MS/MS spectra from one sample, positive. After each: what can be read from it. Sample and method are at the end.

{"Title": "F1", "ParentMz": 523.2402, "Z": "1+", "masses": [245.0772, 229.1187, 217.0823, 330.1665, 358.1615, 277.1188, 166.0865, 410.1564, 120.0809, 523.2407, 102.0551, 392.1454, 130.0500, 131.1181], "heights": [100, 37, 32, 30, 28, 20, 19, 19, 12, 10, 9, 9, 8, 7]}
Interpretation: Likely formula C24H34N4O9 ([M+H]+, ion C24H35N4O9+). (p = 1.00). tR 2.4 min.
Annotated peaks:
- 523.2407 = C24H35N4O9+ precursor
- 410.1564 = C18H24N3O8+
- 392.1454 = C18H22N3O7+
- 358.1615 = C15H24N3O7+
- 330.1665 = C14H24N3O6+
- 277.1188 = C14H17N2O4+
- 245.0772 = C9H13N2O6+
- 229.1187 = C10H17N2O4+
- 217.0823 = C8H13N2O5+
- 166.0865 = C9H12NO2+
- 131.1181 = C6H15N2O+
- 130.0500 = C5H8NO3+
- 120.0809 = C8H10N+
- 102.0551 = C4H8NO2+

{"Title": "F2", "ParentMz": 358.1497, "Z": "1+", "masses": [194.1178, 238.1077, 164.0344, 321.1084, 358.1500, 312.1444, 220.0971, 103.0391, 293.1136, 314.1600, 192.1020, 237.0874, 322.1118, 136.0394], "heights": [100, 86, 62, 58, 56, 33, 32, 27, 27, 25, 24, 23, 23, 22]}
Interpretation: Ion formula C16H24NO8+; adduct and structure open. (p = 1.00). tR 2.3 min.
Annotated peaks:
- 358.1500 = C16H24NO8+ precursor
- 314.1600 = C15H24NO6+
- 312.1444 = C15H22NO6+
- 238.1077 = C12H16NO4+
- 220.0971 = C12H14NO3+
- 194.1178 = C11H16NO2+
- 192.1020 = C11H14NO2+
- 164.0344 = C8H6NO3+
- 136.0394 = C7H6NO2+
- 103.0391 = C4H7O3+

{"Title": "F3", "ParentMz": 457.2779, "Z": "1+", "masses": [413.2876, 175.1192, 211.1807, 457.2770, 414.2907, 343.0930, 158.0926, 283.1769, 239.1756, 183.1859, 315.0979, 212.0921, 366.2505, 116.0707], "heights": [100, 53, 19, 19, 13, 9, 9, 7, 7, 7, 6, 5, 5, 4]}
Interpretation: Not annotated. tR 2.7 min.

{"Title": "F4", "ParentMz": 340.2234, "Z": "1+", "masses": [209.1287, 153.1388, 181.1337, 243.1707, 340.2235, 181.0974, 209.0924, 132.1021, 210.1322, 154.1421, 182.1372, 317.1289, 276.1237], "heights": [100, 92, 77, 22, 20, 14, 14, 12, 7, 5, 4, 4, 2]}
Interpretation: Likely formula C17H29N3O4 ([M+H]+, ion C17H30N3O4+). (p = 0.98). tR 2.5 min.
Annotated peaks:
- 340.2235 = C17H30N3O4+ precursor
- 243.1707 = C12H23N2O3+
- 209.1287 = C11H17N2O2+
- 209.0924 = C10H13N2O3+
- 181.1337 = C10H17N2O+
- 181.0974 = C9H13N2O2+
- 153.1388 = C9H17N2+
- 132.1021 = C6H14NO2+

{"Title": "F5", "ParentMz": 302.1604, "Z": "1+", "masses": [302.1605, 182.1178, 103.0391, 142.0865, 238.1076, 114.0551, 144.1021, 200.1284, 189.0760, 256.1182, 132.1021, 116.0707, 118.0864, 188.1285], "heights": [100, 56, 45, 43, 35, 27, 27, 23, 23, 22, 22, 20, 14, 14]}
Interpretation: Tentative composition C14H24NO6+. (p = 0.76). tR 2.5 min.
Annotated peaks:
- 302.1605 = C14H24NO6+ precursor
- 256.1182 = C12H18NO5+
- 238.1076 = C12H16NO4+
- 200.1284 = C10H18NO3+
- 189.0760 = C8H13O5+
- 188.1285 = C9H18NO3+
- 182.1178 = C10H16NO2+
- 144.1021 = C7H14NO2+
- 142.0865 = C7H12NO2+
- 132.1021 = C6H14NO2+
- 118.0864 = C5H12NO2+
- 116.0707 = C5H10NO2+
- 114.0551 = C5H8NO2+
- 103.0391 = C4H7O3+

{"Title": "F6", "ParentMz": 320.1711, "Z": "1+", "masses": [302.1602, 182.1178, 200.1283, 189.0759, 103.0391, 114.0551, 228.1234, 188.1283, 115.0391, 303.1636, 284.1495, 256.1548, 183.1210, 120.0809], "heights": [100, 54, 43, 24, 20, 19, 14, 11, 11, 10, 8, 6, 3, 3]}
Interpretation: Likely formula C14H25NO7 ([M+H]+, ion C14H26NO7+). Likely class: Carboxylic acids and derivatives. (p = 1.00). tR 2.5 min.
Annotated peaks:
- 302.1602 = C14H24NO6+
- 284.1495 = C14H22NO5+
- 256.1548 = C13H22NO4+
- 228.1234 = C11H18NO4+
- 200.1283 = C10H18NO3+
- 189.0759 = C8H13O5+
- 188.1283 = C9H18NO3+
- 182.1178 = C10H16NO2+
- 115.0391 = C5H7O3+
- 114.0551 = C5H8NO2+
- 103.0391 = C4H7O3+

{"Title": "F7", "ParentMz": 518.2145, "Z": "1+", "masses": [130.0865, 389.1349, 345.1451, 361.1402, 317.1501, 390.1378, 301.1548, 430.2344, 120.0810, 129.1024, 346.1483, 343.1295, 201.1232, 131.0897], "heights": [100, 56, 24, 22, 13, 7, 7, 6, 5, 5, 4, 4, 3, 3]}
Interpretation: Not annotated. tR 2.9 min.

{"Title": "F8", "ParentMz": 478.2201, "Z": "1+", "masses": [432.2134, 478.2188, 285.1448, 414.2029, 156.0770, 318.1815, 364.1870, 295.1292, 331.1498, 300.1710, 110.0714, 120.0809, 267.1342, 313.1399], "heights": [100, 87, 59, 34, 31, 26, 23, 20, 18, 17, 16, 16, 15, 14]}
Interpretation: Likely formula C23H31N3O8 ([M+H]+, ion C23H32N3O8+). Likely class: Carboxylic acids and derivatives. (p = 0.95). tR 2.5 min.
Annotated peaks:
- 478.2188 = C23H32N3O8+ precursor
- 432.2134 = C22H30N3O6+
- 414.2029 = C22H28N3O5+
- 364.1870 = C18H26N3O5+
- 331.1498 = C14H23N2O7+
- 318.1815 = C17H24N3O3+
- 313.1399 = C14H21N2O6+
- 300.1710 = C17H22N3O2+
- 295.1292 = C14H19N2O5+
- 285.1448 = C13H21N2O5+
- 267.1342 = C13H19N2O4+
- 156.0770 = C6H10N3O2+
- 120.0809 = C8H10N+
- 110.0714 = C5H8N3+

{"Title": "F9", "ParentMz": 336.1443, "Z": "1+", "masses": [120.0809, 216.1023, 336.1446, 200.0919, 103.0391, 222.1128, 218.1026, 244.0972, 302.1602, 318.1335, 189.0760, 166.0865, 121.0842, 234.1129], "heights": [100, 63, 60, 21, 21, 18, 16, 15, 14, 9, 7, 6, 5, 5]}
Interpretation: Ion formula C17H22NO6+; adduct and structure open. Likely class: Carboxylic acids and derivatives. (p = 0.91). tR 2.9 min.
Annotated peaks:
- 336.1446 = C17H22NO6+ precursor
- 318.1335 = C17H20NO5+
- 244.0972 = C14H14NO3+
- 234.1129 = C13H16NO3+
- 222.1128 = C12H16NO3+
- 218.1026 = C9H16NO5+
- 216.1023 = C13H14NO2+
- 200.0919 = C9H14NO4+
- 189.0760 = C8H13O5+
- 166.0865 = C9H12NO2+
- 120.0809 = C8H10N+
- 103.0391 = C4H7O3+

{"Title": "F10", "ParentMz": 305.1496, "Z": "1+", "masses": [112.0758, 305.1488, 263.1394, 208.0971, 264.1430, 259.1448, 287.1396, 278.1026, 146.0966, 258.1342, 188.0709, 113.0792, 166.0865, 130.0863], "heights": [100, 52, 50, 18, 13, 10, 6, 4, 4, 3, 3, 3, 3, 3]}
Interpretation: Ion formula C16H21N2O4+; adduct and structure open. (p = 0.98). tR 2.1 min.
Annotated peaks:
- 305.1488 = C16H21N2O4+ precursor
- 287.1396 = C16H19N2O3+
- 263.1394 = C14H19N2O3+
- 259.1448 = C15H19N2O2+
- 208.0971 = C11H14NO3+
- 112.0758 = C6H10NO+

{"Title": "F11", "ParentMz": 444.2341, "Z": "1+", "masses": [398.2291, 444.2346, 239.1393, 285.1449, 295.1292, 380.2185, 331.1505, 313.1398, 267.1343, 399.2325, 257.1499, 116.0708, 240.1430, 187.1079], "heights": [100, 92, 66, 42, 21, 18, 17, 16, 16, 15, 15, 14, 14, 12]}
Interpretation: Likely formula C20H33N3O8 ([M+H]+, ion C20H34N3O8+). Likely class: Carboxylic acids and derivatives. (p = 0.90). tR 2.4 min.
Annotated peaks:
- 444.2346 = C20H34N3O8+ precursor
- 398.2291 = C19H32N3O6+
- 380.2185 = C19H30N3O5+
- 331.1505 = C14H23N2O7+
- 313.1398 = C14H21N2O6+
- 295.1292 = C14H19N2O5+
- 285.1449 = C13H21N2O5+
- 267.1343 = C13H19N2O4+
- 257.1499 = C12H21N2O4+
- 239.1393 = C12H19N2O3+
- 187.1079 = C8H15N2O3+
- 116.0708 = C5H10NO2+

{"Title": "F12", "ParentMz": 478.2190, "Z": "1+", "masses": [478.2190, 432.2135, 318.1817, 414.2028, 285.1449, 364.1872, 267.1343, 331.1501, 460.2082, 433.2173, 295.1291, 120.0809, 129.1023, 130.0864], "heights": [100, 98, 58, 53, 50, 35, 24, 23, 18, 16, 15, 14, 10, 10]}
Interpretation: Likely formula C23H31N3O8 ([M+H]+, ion C23H32N3O8+). Likely class: Carboxylic acids and derivatives. (p = 0.96). tR 2.6 min.
Annotated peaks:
- 478.2190 = C23H32N3O8+ precursor
- 460.2082 = C23H30N3O7+
- 432.2135 = C22H30N3O6+
- 414.2028 = C22H28N3O5+
- 364.1872 = C18H26N3O5+
- 331.1501 = C14H23N2O7+
- 318.1817 = C17H24N3O3+
- 295.1291 = C14H19N2O5+
- 285.1449 = C13H21N2O5+
- 267.1343 = C13H19N2O4+
- 130.0864 = C6H12NO2+
- 129.1023 = C6H13N2O+
- 120.0809 = C8H10N+

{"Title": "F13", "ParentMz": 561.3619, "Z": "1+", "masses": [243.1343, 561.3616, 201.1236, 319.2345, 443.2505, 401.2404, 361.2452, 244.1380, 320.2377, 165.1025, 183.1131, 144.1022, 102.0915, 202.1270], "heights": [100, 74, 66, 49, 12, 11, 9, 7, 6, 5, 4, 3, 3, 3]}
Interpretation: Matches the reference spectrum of deferoxamine. Formula C25H48N6O8, ion [M+H]+, structure CC(=O)N(O)CCCCCNC(=O)CCC(=O)N(O)CCCCCNC(=O)CCC(=O)N(O)CCCCCN. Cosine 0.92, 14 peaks. tR 2.4 min.
Annotated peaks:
- 561.3616 = C25H49N6O8+ precursor
- 443.2505 = C20H35N4O7+
- 401.2404 = C18H33N4O6+
- 361.2452 = C16H33N4O5+
- 319.2345 = C14H31N4O4+
- 201.1236 = C9H17N2O3+
- 183.1131 = C9H15N2O2+
- 165.1025 = C9H13N2O+
- 144.1022 = C7H14NO2+
- 102.0915 = C5H12NO+

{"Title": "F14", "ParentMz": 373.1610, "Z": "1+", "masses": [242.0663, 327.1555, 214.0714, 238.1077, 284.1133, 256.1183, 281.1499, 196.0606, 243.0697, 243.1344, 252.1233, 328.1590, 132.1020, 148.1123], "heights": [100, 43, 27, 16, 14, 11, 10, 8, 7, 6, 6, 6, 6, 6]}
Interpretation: Likely formula C16H24N2O8 ([M+H]+, ion C16H25N2O8+). Likely class: Carboxylic acids and derivatives. (p = 0.94). tR 2.5 min.
Annotated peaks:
- 327.1555 = C15H23N2O6+
- 284.1133 = C13H18NO6+
- 281.1499 = C14H21N2O4+
- 256.1183 = C12H18NO5+
- 252.1233 = C13H18NO4+
- 243.1344 = C11H19N2O4+
- 242.0663 = C10H12NO6+
- 238.1077 = C12H16NO4+
- 214.0714 = C9H12NO5+
- 196.0606 = C9H10NO4+
- 148.1123 = C10H14N+
- 132.1020 = C6H14NO2+

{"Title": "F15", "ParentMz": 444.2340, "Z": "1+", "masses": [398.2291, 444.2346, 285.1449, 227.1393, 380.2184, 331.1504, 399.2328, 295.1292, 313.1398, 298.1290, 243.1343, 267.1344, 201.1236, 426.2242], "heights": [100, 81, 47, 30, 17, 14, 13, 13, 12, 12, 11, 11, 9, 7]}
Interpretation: Likely formula C20H33N3O8 ([M+H]+, ion C20H34N3O8+). Likely class: Carboxylic acids and derivatives. (p = 0.91). tR 2.3 min.
Annotated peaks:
- 444.2346 = C20H34N3O8+ precursor
- 426.2242 = C20H32N3O7+
- 398.2291 = C19H32N3O6+
- 380.2184 = C19H30N3O5+
- 331.1504 = C14H23N2O7+
- 313.1398 = C14H21N2O6+
- 298.1290 = C14H20NO6+
- 295.1292 = C14H19N2O5+
- 285.1449 = C13H21N2O5+
- 267.1344 = C13H19N2O4+
- 243.1343 = C11H19N2O4+
- 227.1393 = C11H19N2O3+
- 201.1236 = C9H17N2O3+

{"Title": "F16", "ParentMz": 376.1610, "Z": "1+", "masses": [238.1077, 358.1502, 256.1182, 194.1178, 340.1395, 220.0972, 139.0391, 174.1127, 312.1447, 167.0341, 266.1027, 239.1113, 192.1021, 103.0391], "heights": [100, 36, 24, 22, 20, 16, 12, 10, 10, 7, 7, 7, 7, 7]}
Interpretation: Likely formula C16H25NO9 ([M+H]+, ion C16H26NO9+). Likely class: Carboxylic acids and derivatives. (p = 0.98). tR 2.1 min.
Annotated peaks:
- 358.1502 = C16H24NO8+
- 340.1395 = C16H22NO7+
- 312.1447 = C15H22NO6+
- 266.1027 = C13H16NO5+
- 256.1182 = C12H18NO5+
- 238.1077 = C12H16NO4+
- 194.1178 = C11H16NO2+
- 192.1021 = C11H14NO2+
- 174.1127 = C8H16NO3+
- 167.0341 = C8H7O4+
- 139.0391 = C7H7O3+
- 103.0391 = C4H7O3+

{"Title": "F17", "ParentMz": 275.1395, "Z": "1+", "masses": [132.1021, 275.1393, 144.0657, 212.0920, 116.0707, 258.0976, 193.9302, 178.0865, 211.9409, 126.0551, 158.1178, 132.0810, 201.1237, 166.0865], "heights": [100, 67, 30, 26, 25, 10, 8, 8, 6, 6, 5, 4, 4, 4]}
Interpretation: Tentative composition C15H19N2O3+. (p = 0.65). tR 2.2 min.
Annotated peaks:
- 275.1393 = C15H19N2O3+ precursor
- 178.0865 = C10H12NO2+
- 166.0865 = C9H12NO2+
- 144.0657 = C6H10NO3+
- 132.1021 = C6H14NO2+
- 132.0810 = C9H10N+
- 126.0551 = C6H8NO2+
- 116.0707 = C5H10NO2+

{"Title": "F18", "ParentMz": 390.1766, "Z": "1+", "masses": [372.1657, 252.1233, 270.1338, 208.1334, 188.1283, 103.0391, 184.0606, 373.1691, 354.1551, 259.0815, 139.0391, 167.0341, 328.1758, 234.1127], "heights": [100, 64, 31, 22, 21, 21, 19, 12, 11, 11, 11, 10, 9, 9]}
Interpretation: Ion formula C17H28NO9+; adduct and structure open. (p = 0.99). tR 2.9 min.
Annotated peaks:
- 372.1657 = C17H26NO8+
- 354.1551 = C17H24NO7+
- 328.1758 = C16H26NO6+
- 270.1338 = C13H20NO5+
- 259.0815 = C11H15O7+
- 252.1233 = C13H18NO4+
- 208.1334 = C12H18NO2+
- 188.1283 = C9H18NO3+
- 184.0606 = C8H10NO4+
- 167.0341 = C8H7O4+
- 139.0391 = C7H7O3+
- 103.0391 = C4H7O3+

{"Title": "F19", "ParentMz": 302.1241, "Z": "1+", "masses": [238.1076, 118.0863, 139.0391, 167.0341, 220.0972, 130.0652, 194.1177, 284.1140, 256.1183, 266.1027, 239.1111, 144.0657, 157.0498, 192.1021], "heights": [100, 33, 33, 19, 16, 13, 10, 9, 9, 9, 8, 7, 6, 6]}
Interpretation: Ion formula C13H20NO7+; adduct and structure open. (p = 0.91). tR 2.0 min.
Annotated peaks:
- 284.1140 = C13H18NO6+
- 266.1027 = C13H16NO5+
- 256.1183 = C12H18NO5+
- 238.1076 = C12H16NO4+
- 220.0972 = C12H14NO3+
- 194.1177 = C11H16NO2+
- 192.1021 = C11H14NO2+
- 167.0341 = C8H7O4+
- 157.0498 = C7H9O4+
- 144.0657 = C6H10NO3+
- 139.0391 = C7H7O3+
- 130.0652 = C9H8N+
- 118.0863 = C5H12NO2+

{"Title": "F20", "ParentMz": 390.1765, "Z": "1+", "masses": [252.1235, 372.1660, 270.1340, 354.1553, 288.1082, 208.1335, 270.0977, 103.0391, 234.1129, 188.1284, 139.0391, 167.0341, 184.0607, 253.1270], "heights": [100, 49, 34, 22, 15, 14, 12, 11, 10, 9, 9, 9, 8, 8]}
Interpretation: Ion formula C17H28NO9+; adduct and structure open. Likely class: Carboxylic acids and derivatives. (p = 0.99). tR 2.6 min.
Annotated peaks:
- 372.1660 = C17H26NO8+
- 354.1553 = C17H24NO7+
- 288.1082 = C12H18NO7+
- 270.1340 = C13H20NO5+
- 270.0977 = C12H16NO6+
- 252.1235 = C13H18NO4+
- 208.1335 = C12H18NO2+
- 188.1284 = C9H18NO3+
- 184.0607 = C8H10NO4+
- 167.0341 = C8H7O4+
- 139.0391 = C7H7O3+
- 103.0391 = C4H7O3+

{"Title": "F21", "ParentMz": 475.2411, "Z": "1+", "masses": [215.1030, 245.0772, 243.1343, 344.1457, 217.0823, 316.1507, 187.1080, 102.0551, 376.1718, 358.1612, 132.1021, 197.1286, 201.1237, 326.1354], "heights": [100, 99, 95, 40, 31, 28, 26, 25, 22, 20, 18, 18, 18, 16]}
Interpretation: Likely formula C20H34N4O9 ([M+H]+, ion C20H35N4O9+). Likely class: Polypeptides. (p = 0.98). tR 1.9 min.
Annotated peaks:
- 376.1718 = C15H26N3O8+
- 358.1612 = C15H24N3O7+
- 344.1457 = C14H22N3O7+
- 326.1354 = C14H20N3O6+
- 316.1507 = C13H22N3O6+
- 245.0772 = C9H13N2O6+
- 243.1343 = C11H19N2O4+
- 217.0823 = C8H13N2O5+
- 215.1030 = C9H15N2O4+
- 201.1237 = C9H17N2O3+
- 197.1286 = C10H17N2O2+
- 187.1080 = C8H15N2O3+
- 132.1021 = C6H14NO2+
- 102.0551 = C4H8NO2+

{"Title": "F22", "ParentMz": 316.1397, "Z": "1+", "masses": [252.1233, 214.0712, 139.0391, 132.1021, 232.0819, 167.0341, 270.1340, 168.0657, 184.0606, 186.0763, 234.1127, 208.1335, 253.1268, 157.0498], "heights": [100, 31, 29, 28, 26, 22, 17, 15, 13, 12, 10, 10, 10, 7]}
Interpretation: Likely formula C14H21NO7 ([M+H]+, ion C14H22NO7+). Likely class: Carboxylic acids and derivatives. (p = 0.98). tR 2.7 min.
Annotated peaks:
- 270.1340 = C13H20NO5+
- 252.1233 = C13H18NO4+
- 234.1127 = C13H16NO3+
- 232.0819 = C9H14NO6+
- 214.0712 = C9H12NO5+
- 208.1335 = C12H18NO2+
- 186.0763 = C8H12NO4+
- 184.0606 = C8H10NO4+
- 168.0657 = C8H10NO3+
- 167.0341 = C8H7O4+
- 157.0498 = C7H9O4+
- 139.0391 = C7H7O3+
- 132.1021 = C6H14NO2+

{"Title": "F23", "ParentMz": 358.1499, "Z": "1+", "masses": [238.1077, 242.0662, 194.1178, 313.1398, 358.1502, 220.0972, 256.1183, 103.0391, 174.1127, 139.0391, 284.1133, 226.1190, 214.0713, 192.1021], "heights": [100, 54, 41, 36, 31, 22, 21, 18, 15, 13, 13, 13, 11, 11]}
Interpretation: Ion formula C16H24NO8+; adduct and structure open. (p = 0.97). tR 2.2 min.
Annotated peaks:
- 358.1502 = C16H24NO8+ precursor
- 284.1133 = C13H18NO6+
- 256.1183 = C12H18NO5+
- 242.0662 = C10H12NO6+
- 238.1077 = C12H16NO4+
- 226.1190 = C12H18O4+•
- 220.0972 = C12H14NO3+
- 214.0713 = C9H12NO5+
- 194.1178 = C11H16NO2+
- 192.1021 = C11H14NO2+
- 174.1127 = C8H16NO3+
- 139.0391 = C7H7O3+
- 103.0391 = C4H7O3+

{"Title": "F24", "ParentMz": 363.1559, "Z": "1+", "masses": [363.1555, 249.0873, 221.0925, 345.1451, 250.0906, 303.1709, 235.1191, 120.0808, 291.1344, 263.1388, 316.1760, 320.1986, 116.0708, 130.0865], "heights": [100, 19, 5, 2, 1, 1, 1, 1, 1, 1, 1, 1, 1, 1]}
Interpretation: Tentative composition C18H23N2O6+. (p = 0.55). tR 2.1 min.
Annotated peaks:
- 363.1555 = C18H23N2O6+ precursor
- 345.1451 = C18H21N2O5+
- 291.1344 = C15H19N2O4+
- 263.1388 = C14H19N2O3+
- 249.0873 = C12H13N2O4+
- 235.1191 = C10H19O6+
- 221.0925 = C11H13N2O3+
- 130.0865 = C6H12NO2+
- 120.0808 = C8H10N+
- 116.0708 = C5H10NO2+

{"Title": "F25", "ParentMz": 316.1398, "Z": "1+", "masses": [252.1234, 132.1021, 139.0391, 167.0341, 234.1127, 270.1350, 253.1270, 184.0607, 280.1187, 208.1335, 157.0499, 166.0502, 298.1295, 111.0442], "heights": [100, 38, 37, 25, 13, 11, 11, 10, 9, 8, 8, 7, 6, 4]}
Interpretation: Likely formula C14H21NO7 ([M+H]+, ion C14H22NO7+). Likely class: Carboxylic acids and derivatives. (p = 0.97). tR 2.7 min.
Annotated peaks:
- 298.1295 = C14H20NO6+
- 280.1187 = C14H18NO5+
- 270.1350 = C13H20NO5+
- 252.1234 = C13H18NO4+
- 234.1127 = C13H16NO3+
- 208.1335 = C12H18NO2+
- 184.0607 = C8H10NO4+
- 167.0341 = C8H7O4+
- 166.0502 = C8H8NO3+
- 157.0499 = C7H9O4+
- 139.0391 = C7H7O3+
- 132.1021 = C6H14NO2+
- 111.0442 = C6H7O2+

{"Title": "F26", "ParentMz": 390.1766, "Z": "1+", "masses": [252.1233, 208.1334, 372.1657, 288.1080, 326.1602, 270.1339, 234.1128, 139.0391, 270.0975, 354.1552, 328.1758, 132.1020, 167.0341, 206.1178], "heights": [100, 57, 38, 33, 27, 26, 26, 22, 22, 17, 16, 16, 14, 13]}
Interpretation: Ion formula C17H28NO9+; adduct and structure open. Likely class: Carboxylic acids and derivatives. (p = 0.99). tR 2.7 min.
Annotated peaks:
- 372.1657 = C17H26NO8+
- 354.1552 = C17H24NO7+
- 328.1758 = C16H26NO6+
- 326.1602 = C16H24NO6+
- 288.1080 = C12H18NO7+
- 270.1339 = C13H20NO5+
- 270.0975 = C12H16NO6+
- 252.1233 = C13H18NO4+
- 208.1334 = C12H18NO2+
- 206.1178 = C12H16NO2+
- 167.0341 = C8H7O4+
- 139.0391 = C7H7O3+
- 132.1020 = C6H14NO2+

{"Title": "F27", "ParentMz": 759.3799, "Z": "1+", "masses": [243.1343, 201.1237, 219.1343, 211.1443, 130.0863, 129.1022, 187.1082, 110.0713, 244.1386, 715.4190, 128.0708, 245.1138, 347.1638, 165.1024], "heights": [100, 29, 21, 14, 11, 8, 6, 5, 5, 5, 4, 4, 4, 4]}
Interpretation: No confident match or formula. tR 2.5 min.

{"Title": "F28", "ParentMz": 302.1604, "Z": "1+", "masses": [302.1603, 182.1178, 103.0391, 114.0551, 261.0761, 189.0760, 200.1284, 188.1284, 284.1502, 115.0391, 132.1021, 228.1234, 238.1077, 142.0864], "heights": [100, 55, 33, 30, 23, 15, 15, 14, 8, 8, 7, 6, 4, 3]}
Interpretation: Tentative composition C14H24NO6+. (p = 0.76). tR 2.6 min.
Annotated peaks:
- 302.1603 = C14H24NO6+ precursor
- 284.1502 = C14H22NO5+
- 238.1077 = C12H16NO4+
- 228.1234 = C11H18NO4+
- 200.1284 = C10H18NO3+
- 189.0760 = C8H13O5+
- 188.1284 = C9H18NO3+
- 182.1178 = C10H16NO2+
- 142.0864 = C7H12NO2+
- 132.1021 = C6H14NO2+
- 115.0391 = C5H7O3+
- 114.0551 = C5H8NO2+
- 103.0391 = C4H7O3+

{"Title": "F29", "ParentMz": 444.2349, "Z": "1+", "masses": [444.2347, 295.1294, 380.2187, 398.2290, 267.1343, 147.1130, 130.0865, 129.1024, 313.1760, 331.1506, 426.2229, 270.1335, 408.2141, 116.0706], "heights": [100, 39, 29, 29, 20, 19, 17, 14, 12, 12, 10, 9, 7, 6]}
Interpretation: Likely formula C20H33N3O8 ([M+H]+, ion C20H34N3O8+). Likely class: Carboxylic acids and derivatives. (p = 0.91). tR 1.9 min.
Annotated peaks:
- 444.2347 = C20H34N3O8+ precursor
- 426.2229 = C20H32N3O7+
- 408.2141 = C20H30N3O6+
- 398.2290 = C19H32N3O6+
- 380.2187 = C19H30N3O5+
- 331.1506 = C14H23N2O7+
- 313.1760 = C15H25N2O5+
- 295.1294 = C14H19N2O5+
- 270.1335 = C13H20NO5+
- 267.1343 = C13H19N2O4+
- 147.1130 = C6H15N2O2+
- 130.0865 = C6H12NO2+
- 129.1024 = C6H13N2O+
- 116.0706 = C5H10NO2+

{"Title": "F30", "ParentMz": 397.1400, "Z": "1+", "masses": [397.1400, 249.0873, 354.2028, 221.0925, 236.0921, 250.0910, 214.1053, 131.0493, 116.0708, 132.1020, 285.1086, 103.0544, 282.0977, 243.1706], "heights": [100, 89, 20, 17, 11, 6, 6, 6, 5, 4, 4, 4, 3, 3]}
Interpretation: No confident match or formula. tR 2.4 min.

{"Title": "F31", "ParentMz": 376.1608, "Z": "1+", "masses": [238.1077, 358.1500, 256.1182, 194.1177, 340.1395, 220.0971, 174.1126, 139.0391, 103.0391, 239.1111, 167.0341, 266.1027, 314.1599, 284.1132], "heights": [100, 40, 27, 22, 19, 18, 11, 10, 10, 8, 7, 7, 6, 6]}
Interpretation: Ion formula C16H26NO9+; adduct and structure open. Likely class: Carboxylic acids and derivatives. (p = 0.99). tR 2.2 min.
Annotated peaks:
- 358.1500 = C16H24NO8+
- 340.1395 = C16H22NO7+
- 314.1599 = C15H24NO6+
- 284.1132 = C13H18NO6+
- 266.1027 = C13H16NO5+
- 256.1182 = C12H18NO5+
- 238.1077 = C12H16NO4+
- 194.1177 = C11H16NO2+
- 174.1126 = C8H16NO3+
- 167.0341 = C8H7O4+
- 139.0391 = C7H7O3+
- 103.0391 = C4H7O3+

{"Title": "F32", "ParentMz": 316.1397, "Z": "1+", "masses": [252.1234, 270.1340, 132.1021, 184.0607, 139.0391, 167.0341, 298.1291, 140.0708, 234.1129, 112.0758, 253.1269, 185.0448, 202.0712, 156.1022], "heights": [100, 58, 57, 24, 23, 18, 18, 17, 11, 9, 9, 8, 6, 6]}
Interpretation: Likely formula C14H21NO7 ([M+H]+, ion C14H22NO7+). Likely class: Carboxylic acids and derivatives. (p = 0.90). tR 2.9 min.
Annotated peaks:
- 298.1291 = C14H20NO6+
- 270.1340 = C13H20NO5+
- 252.1234 = C13H18NO4+
- 234.1129 = C13H16NO3+
- 202.0712 = C8H12NO5+
- 185.0448 = C8H9O5+
- 184.0607 = C8H10NO4+
- 167.0341 = C8H7O4+
- 156.1022 = C8H14NO2+
- 140.0708 = C7H10NO2+
- 139.0391 = C7H7O3+
- 132.1021 = C6H14NO2+
- 112.0758 = C6H10NO+

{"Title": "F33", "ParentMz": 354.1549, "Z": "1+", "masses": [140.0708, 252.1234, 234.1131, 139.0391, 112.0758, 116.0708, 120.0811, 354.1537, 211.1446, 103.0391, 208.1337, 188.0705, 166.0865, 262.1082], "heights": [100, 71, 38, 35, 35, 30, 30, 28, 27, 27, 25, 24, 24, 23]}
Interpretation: Ion formula C17H24NO7+; adduct and structure open. (p = 0.99). tR 2.7 min.
Annotated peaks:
- 354.1537 = C17H24NO7+ precursor
- 262.1082 = C14H16NO4+
- 252.1234 = C13H18NO4+
- 234.1131 = C13H16NO3+
- 208.1337 = C12H18NO2+
- 188.0705 = C11H10NO2+
- 166.0865 = C9H12NO2+
- 140.0708 = C7H10NO2+
- 139.0391 = C7H7O3+
- 120.0811 = C8H10N+
- 116.0708 = C5H10NO2+
- 112.0758 = C6H10NO+
- 103.0391 = C4H7O3+

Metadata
Species: Actinobacteria bacterium OV320
Mass spectrometer: Q Exactive
Sample metadata: strain: Actinobacteria bacterium OV320; method: C18 reverse phase, positive mode, Q Exactive; extract: methanol-water (1:1); material: culture supernatant; medium: R2A
Dataset: Populus trees 153 microbial isolates
MassIVE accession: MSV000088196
